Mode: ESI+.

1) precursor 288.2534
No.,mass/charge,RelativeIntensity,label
1,288.2537,82,precursor
2,270.2442,9,
3,242.2510,3,
4,228.2089,3,
5,227.2011,18,
6,107.0900,4,
7,106.0858,100,C4H12NO2+
8,89.0807,3,
9,88.0749,27,C4H10NO+
Assignment: Lauryl diethanolamide, CCCCCCCCCCCC(=O)N(CCO)CCO or a close isomer (C16H33NO3, [M+H]+). Likely class: Fatty Acyls. (p = 0.98). Retention time: 5.2 min.
Ranked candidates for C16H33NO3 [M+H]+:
- Lauryl diethanolamide, CCCCCCCCCCCC(=O)N(CCO)CCO 0.16
- something else 0.84

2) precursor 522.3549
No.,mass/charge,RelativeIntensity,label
1,522.3558,100,precursor
2,519.3792,1,
3,505.3518,2,
4,504.3446,4,C26H51NO6P+ (loss of H2O)
5,443.2571,1,
6,383.2417,1,
7,339.2887,1,
8,203.1771,1,
9,185.0772,3,
10,184.0732,47,C5H15NO4P+
11,124.9992,4,C2H6O4P+
12,104.1065,15,C5H14NO+
13,86.0967,2,
Assignment: Lipid: LPC 18:1 (C26H52NO7P, [M+H]+). The chain is known only by its carbons and double bonds. Retention time: 6.0 min.

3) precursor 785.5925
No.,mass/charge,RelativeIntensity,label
1,785.5935,9,precursor
2,783.5768,6,
3,765.5653,2,
4,376.2927,4,
5,375.2895,17,C24H39O3+
6,374.2777,4,
7,373.2740,12,C24H37O3+
8,359.2854,3,
9,358.2824,25,
10,357.2793,100,C24H37O2+
11,356.2661,4,
12,355.2633,13,C24H35O2+
13,339.2691,6,
14,337.2529,5,C24H33O+
15,321.2573,2,
16,275.2004,2,
17,261.1853,2,
18,247.1696,3,
19,243.2105,2,
20,221.1540,2,
21,215.1799,4,
22,195.1382,2,
23,175.1481,2,
Assignment: Composition C48H81O8+; not identified further. Likely class: Steroids and steroid derivatives. (p = 1.00). Retention time: 5.4 min.

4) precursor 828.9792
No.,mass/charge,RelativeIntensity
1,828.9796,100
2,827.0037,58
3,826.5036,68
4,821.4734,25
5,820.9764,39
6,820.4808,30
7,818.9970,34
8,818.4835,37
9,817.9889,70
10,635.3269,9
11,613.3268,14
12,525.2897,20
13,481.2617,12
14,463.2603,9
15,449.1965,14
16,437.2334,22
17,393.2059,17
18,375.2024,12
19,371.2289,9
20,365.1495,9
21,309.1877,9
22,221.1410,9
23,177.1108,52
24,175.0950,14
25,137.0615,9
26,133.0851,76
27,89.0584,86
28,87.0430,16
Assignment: No annotation. Retention time: 3.6 min.

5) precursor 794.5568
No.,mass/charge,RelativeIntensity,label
1,602.8747,2,
2,602.3743,4,
3,426.7568,2,
4,426.2556,5,
5,412.2568,7,
6,411.2513,100,C26H35O4+
7,408.3026,5,
8,407.2992,27,
9,406.2957,97,C24H40NO4+
10,391.2766,3,
11,390.2713,15,
12,389.2686,64,C24H37O4+
13,373.2659,3,
14,372.2615,22,
15,371.2588,89,C27H33N+•
16,354.2512,4,
17,353.2479,15,C24H33O2+
18,335.2380,5,
19,326.2569,9,
20,325.2530,37,C23H33O+
21,307.2422,5,C23H31+
22,213.1646,3,
23,199.1481,2,
24,147.1171,4,
Assignment: Composition C48H76NO8+; not identified further. Another ion of the same compound would help confirm this. (p = 0.92). Retention time: 5.1 min.

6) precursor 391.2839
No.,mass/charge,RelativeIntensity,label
1,391.2838,34,precursor
2,389.2677,17,
3,374.2768,23,
4,373.2735,100,C24H37O3+ (loss of H2O)
5,371.2592,6,
6,356.2683,16,
7,355.2633,77,C24H35O2+ (loss of 2 H2O)
8,337.2523,14,C24H33O+ (loss of 3 H2O)
9,328.2716,8,
10,327.2681,35,C23H35O+ (loss of CH2O2 + H2O)
11,319.2430,4,
12,310.2608,4,
13,309.2575,15,C23H33+ (loss of CH6O4)
14,259.1685,4,
15,215.1777,9,
16,213.1639,6,C16H21+
17,201.1629,4,
18,199.1485,5,C15H19+
19,185.1314,3,
20,175.1481,3,
21,173.1334,3,
22,161.1314,8,C12H17+
23,159.1160,7,C12H15+
24,147.1171,8,C11H15+
25,145.1005,5,C11H13+
26,133.1003,3,
27,131.0853,3,
28,119.0865,4,
Assignment: Composition C24H39O4+; not identified further. (p = 1.00). Retention time: 4.9 min.

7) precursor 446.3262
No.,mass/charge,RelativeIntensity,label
1,446.3233,22,precursor
2,444.3085,19,
3,430.3065,18,
4,429.3038,57,
5,428.3158,100,C27H42NO3+ (loss of H2O)
6,426.3018,6,
7,411.2875,10,C27H39O3+ (loss of H2O + NH3)
8,393.2776,8,C27H37O2+ (loss of 2 H2O + NH3)
9,339.2709,22,
10,321.2573,18,C24H33+
11,286.1936,6,
12,267.1711,5,
13,266.1735,4,
14,239.1817,7,
15,229.1582,6,C16H21O+
16,215.1771,6,
17,213.1634,7,C16H21+
18,211.1494,5,
19,203.1434,5,C14H19O+
20,199.1503,5,
21,173.1341,5,
22,171.1172,5,C13H15+
23,161.1315,7,C12H17+
24,159.1151,8,
25,147.1156,8,C11H15+
26,135.1174,5,C10H15+
27,133.1009,10,C10H13+
28,90.0544,14,C3H8NO2+
Assignment: Composition C27H44NO4+; not identified further. (p = 1.00). Retention time: 5.0 min.

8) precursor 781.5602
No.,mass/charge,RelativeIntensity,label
1,393.2891,4,
2,392.2881,27,
3,391.2844,100,C24H39O4+
4,374.2767,12,
5,373.2741,50,C24H37O3+
6,356.2661,11,
7,355.2641,41,
8,338.2565,2,
9,337.2526,11,C24H33O+
10,327.2692,2,
11,319.2435,3,
12,310.2607,7,
13,309.2590,32,
14,245.1544,3,
15,215.1793,4,C16H23+
16,213.1636,2,
17,201.1647,2,
18,199.1487,3,
19,145.1014,4,
Assignment: Composition C48H77O8+; not identified further. (p = 1.00). Retention time: 5.1 min.

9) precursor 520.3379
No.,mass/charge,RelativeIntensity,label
1,520.3414,100,precursor
2,518.3581,5,
3,517.3147,5,
4,505.3490,3,
5,502.3354,4,
6,501.3430,3,
7,454.1886,4,
8,449.1700,5,
9,383.2374,4,
10,370.2836,4,
11,275.1936,4,
12,230.1776,3,
13,203.1770,7,
14,185.0797,6,
15,184.0738,92,C5H15NO4P+
16,166.0609,6,
17,157.1224,3,
18,152.0714,5,
19,149.1340,3,
20,149.0958,4,C10H13O+
21,145.1026,5,
22,135.0677,3,
23,134.0596,5,C8H8NO+
24,124.9996,13,C2H6O4P+
25,119.0900,3,
26,105.1073,5,
27,104.1068,29,C5H14NO+
28,86.0970,7,C5H12N+
Assignment: Fragments are those of a lysophosphatidylcholine. Mass fits LPC 18:2, C26H50NO7P, as [M+H]+. Retention time: 5.7 min.

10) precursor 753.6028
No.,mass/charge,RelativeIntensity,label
1,361.3018,3,
2,360.2982,28,
3,359.2948,100,C24H39O2+
4,342.2863,3,
5,341.2838,10,C24H37O+
6,323.2739,5,
7,277.2170,2,
8,263.2002,4,C17H27O2+
9,249.1853,5,C16H25O2+
10,245.2262,2,
11,235.1704,2,
12,223.1693,3,
13,209.1530,4,
14,203.1796,2,
15,195.1378,6,C12H19O2+
16,191.1791,2,
17,181.1225,3,
18,177.1636,4,
19,163.1484,5,C12H19+
20,149.1324,7,C11H17+
21,135.1165,5,C10H15+
22,121.1010,3,
Assignment: Composition C48H81O6+; not identified further. Likely class: Steroids and steroid derivatives. (p = 1.00). Retention time: 6.2 min.

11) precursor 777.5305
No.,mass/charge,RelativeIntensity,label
1,391.2795,5,
2,390.2724,24,
3,389.2691,86,C24H37O4+
4,373.2672,4,
5,372.2615,25,
6,371.2585,100,C24H35O3+
7,354.2511,4,
8,353.2475,15,C24H33O2+
9,335.2372,5,C24H31O+
10,326.2549,8,
11,325.2532,41,
12,307.2417,6,C23H31+
13,213.1640,3,
14,211.1485,2,
15,199.1485,2,
16,147.1171,7,C11H15+
17,145.1009,3,
Assignment: Composition C48H73O8+; not identified further. (p = 1.00). Retention time: 5.1 min.

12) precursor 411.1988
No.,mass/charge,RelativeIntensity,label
1,411.1983,100,precursor
2,409.2971,1,
3,409.2167,4,
4,391.2482,1,
5,375.2486,1,
6,373.2305,1,
7,369.1407,1,
8,357.2740,1,
9,352.1793,3,
10,351.1771,15,C17H28NaO6+ (loss of C2H4O2)
11,349.1915,1,
12,329.1968,1,
13,291.1577,5,C17H23O4+
14,261.1870,1,
15,235.1632,1,
16,209.1469,1,
17,199.0424,1,
18,187.1097,1,C11H16NaO+
19,168.1470,1,
20,153.0918,1,
21,150.1352,1,
22,149.1325,17,C11H17+
23,148.9103,1,
24,121.0997,4,
25,119.0870,1,
26,107.0854,3,C8H11+
27,93.0668,2,
28,83.0101,1,C2H4NaO2+
Assignment: C19H32NaO8+; most likely C19H32O8 as [M+Na]+. No structure assigned. (p = 0.95). Retention time: 5.2 min.

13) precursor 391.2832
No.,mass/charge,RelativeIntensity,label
1,391.2848,10,precursor
2,389.2320,9,
3,374.2719,14,
4,373.2725,100,C24H37O3+ (loss of H2O)
5,371.2472,7,
6,357.2799,23,
7,356.2700,9,
8,355.2629,81,C24H35O2+ (loss of 2 H2O)
9,327.2629,7,
10,309.2594,8,
11,284.1235,6,
12,254.2057,6,
13,247.1694,11,C16H23O2+
14,235.1764,7,
15,213.1575,6,
16,203.1429,7,C14H19O+
17,175.1473,11,C13H19+
18,173.1333,8,
19,169.1030,9,
20,161.1341,10,
21,159.1175,8,
22,157.1007,7,C12H13+
23,147.1173,6,C11H15+
24,145.1027,9,
25,139.1136,7,
26,133.0993,7,
27,121.1031,11,
28,107.0837,6,
Assignment: Composition C24H39O4+; not identified further. Likely class: Steroids and steroid derivatives. (p = 0.96). Retention time: 4.2 min.

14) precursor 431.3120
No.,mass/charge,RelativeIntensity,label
1,431.3123,11,precursor
2,415.3200,3,
3,414.3054,11,
4,413.3013,59,C22H41N2O5+ (loss of H2O)
5,397.3086,3,
6,395.2902,7,C22H39N2O4+ (loss of 2 H2O)
7,327.2729,16,
8,326.2686,100,C19H36NO3+
9,308.2600,6,
10,299.2769,3,
11,298.2747,13,
12,280.2640,7,
13,251.2392,5,
14,233.2265,3,
15,163.0709,19,C5H11N2O4+
16,145.0604,24,C5H9N2O3+
17,135.1173,2,
18,116.0334,3,
19,106.0490,30,C3H8NO3+
Assignment: C22H43N2O6+; most likely C22H42N2O6 as [M+H]+. No structure assigned. (p = 1.00). Retention time: 5.9 min.
Ranked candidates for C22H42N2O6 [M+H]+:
- N-3-hydroxy-13-methyl-hexadecanoyl glycyl-serine, CC(C)CCCCCCCCCCCC(O)CC(=O)NCC(=O)NC(CO)C(=O)O 0.46
- CCCCCCCCCCCCCCC(O)CC(=O)NCC(=O)NC(CO)C(=O)O (in silico) 0.04
- something else 0.50

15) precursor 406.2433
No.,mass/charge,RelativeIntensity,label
1,404.3427,4,
2,396.6932,3,
3,372.2555,3,
4,371.2567,8,
5,353.2446,7,
6,330.2018,15,
7,329.1968,69,
8,329.1516,4,
9,325.2539,3,
10,269.1766,18,C18H23NO+•
11,267.1921,5,
12,229.1996,2,
13,209.1529,6,C13H21O2+
14,191.1051,2,
15,189.1663,3,
16,158.1188,3,
17,151.1146,3,
18,150.1363,11,
19,149.1314,100,C11H17+
20,147.1206,5,
21,133.0981,3,
22,131.0808,3,
23,122.1025,3,
24,121.1010,8,C9H13+
25,107.0851,9,C8H11+
26,93.0689,16,C7H9+
27,83.0855,4,C6H11+
28,79.0522,4,
Assignment: C19H36NO8+; most likely C19H32O8 as [M+NH4]+. No structure assigned. (p = 0.96). Retention time: 5.3 min.

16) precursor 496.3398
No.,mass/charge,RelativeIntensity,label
1,496.3409,100,precursor
2,487.3297,2,
3,479.3265,3,
4,478.3238,5,
5,406.2514,3,
6,327.2909,2,
7,314.2800,2,
8,313.2732,5,C19H37O3+
9,258.1115,2,
10,229.0415,2,
11,186.0771,2,
12,185.0781,4,
13,184.0735,82,C5H15NO4P+
14,177.1136,5,
15,155.0105,2,
16,133.0861,6,
17,124.9981,8,
18,105.1104,3,
19,104.1066,28,C5H14NO+
20,89.0582,5,
21,86.0970,5,C5H12N+
Assignment: Fragments are those of a lysophosphatidylcholine. Mass fits LPC 16:0, C24H50NO7P, as [M+H]+. The spectrum gives chain length, not branching or attachment site. Retention time: 5.8 min.

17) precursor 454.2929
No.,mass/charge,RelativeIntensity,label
1,454.2921,51,precursor
2,452.3500,5,
3,452.2457,3,
4,451.2267,6,
5,437.2842,8,
6,436.2849,22,
7,394.2363,6,
8,393.2409,6,
9,392.2254,4,
10,339.1432,12,
11,327.2677,7,
12,319.2294,3,
13,314.2784,27,
14,313.2743,100,
15,302.6776,3,
16,282.2800,9,
17,216.0655,6,
18,185.1284,5,
19,175.1437,4,
20,173.1291,3,
21,155.0105,8,C3H8O5P+
22,145.1005,3,
23,135.1120,4,
24,135.0799,5,C9H11O+
25,133.0941,4,
26,124.0159,4,C2H7NO3P+
27,122.0340,3,
28,97.1031,8,
Assignment: Fragments are those of a lysophosphatidylethanolamine. Mass fits LPE 16:0, C21H44NO7P, as [M+H]+. Retention time: 5.8 min.

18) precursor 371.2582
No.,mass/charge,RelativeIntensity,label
1,371.2574,100,precursor
2,355.2629,14,
3,353.2485,31,
4,335.2372,12,C24H31O+ (loss of 2 H2O)
5,326.2537,20,
6,325.2529,99,C23H33O+ (loss of CH2O2)
7,309.2575,12,C23H33+ (loss of CH2O3)
8,307.2415,16,C23H31+ (loss of CH2O2 + H2O)
9,243.1347,6,
10,213.1625,8,C16H21+
11,201.1640,6,C15H21+
12,199.1491,22,
13,197.1317,12,C15H17+
14,187.1481,5,C14H19+
15,185.1329,6,C14H17+
16,175.1486,8,C13H19+
17,165.1271,6,C11H17O+
18,161.1303,7,
19,159.1161,6,C12H15+
20,157.1016,6,C12H13+
21,148.1216,7,
22,147.1168,52,C11H15+
23,145.1010,19,C11H13+
24,143.0845,7,C11H11+
25,135.1154,5,
26,133.1002,10,C10H13+
27,121.1005,5,C9H13+
28,119.0862,10,C9H11+
Assignment: Composition C24H35O3+; not identified further. (p = 1.00). Retention time: 5.1 min.
Ranked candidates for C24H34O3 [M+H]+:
- CC(CCC(=O)O)C1CCC2C3C=CC4C=CCCC4(C)C3CC(=O)C12C (in silico) 0.10
- 3-Oxo-5beta-chola-8(14),11-dien-24-oic Acid, CC(CCC(=O)O)C1CCC2=C3CCC4CC(=O)CCC4(C)C3C=CC21C 0.04
- something else 0.86

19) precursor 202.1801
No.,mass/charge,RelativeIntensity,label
1,202.1804,100,precursor
2,190.0651,1,
3,185.1759,1,
4,184.1689,13,C11H22NO+ (loss of H2O)
5,175.1863,2,
6,174.1858,38,C10H24NO+ (loss of CO)
7,156.1737,5,C10H22N+ (loss of CH2O2)
8,156.1529,2,
9,155.9739,1,
10,142.1196,1,
11,123.1147,1,
12,114.0647,1,
13,86.0598,1,
Assignment: C11H24NO2+; most likely C11H23NO2 as [M+H]+. No structure assigned. (p = 0.96). Retention time: 4.4 min.
Ranked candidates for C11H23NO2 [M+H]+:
- CCCCCCCCN(C=O)CCO (in silico) 0.18
- something else 0.82

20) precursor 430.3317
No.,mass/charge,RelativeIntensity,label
1,430.3307,100,precursor
2,410.2949,3,
3,342.2898,3,
4,341.2822,14,C24H37O+ (loss of C3H7NO2)
5,324.2762,4,
6,323.2727,13,C24H35+
7,295.2217,3,
8,293.2109,3,C18H29O3+
9,235.2087,3,
10,217.1955,7,C16H25+
11,213.1630,5,C16H21+
12,189.1641,3,C14H21+
13,177.1638,5,C13H21+
14,177.1288,3,
15,175.1498,4,
16,163.1458,5,
17,161.1336,3,
18,159.1167,3,C12H15+
19,149.1321,4,C11H17+
20,147.1134,3,
21,145.1013,3,C11H13+
22,135.1164,6,C10H15+
23,121.1001,5,C9H13+
24,119.0866,4,
25,109.1010,5,C8H13+
26,90.0542,37,C3H8NO2+
27,85.0629,4,
28,81.0706,3,C6H9+
Assignment: Composition C27H44NO3+; not identified further. Possibly formed in the source. (p = 1.00). Retention time: 5.7 min.

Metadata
Species: Homo sapiens
Instrument: maXis
Study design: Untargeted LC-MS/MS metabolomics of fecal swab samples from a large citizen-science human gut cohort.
Material: feces
Extract: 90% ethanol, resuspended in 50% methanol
Clinical group: healthy
Title: AmericanGut3K dataset
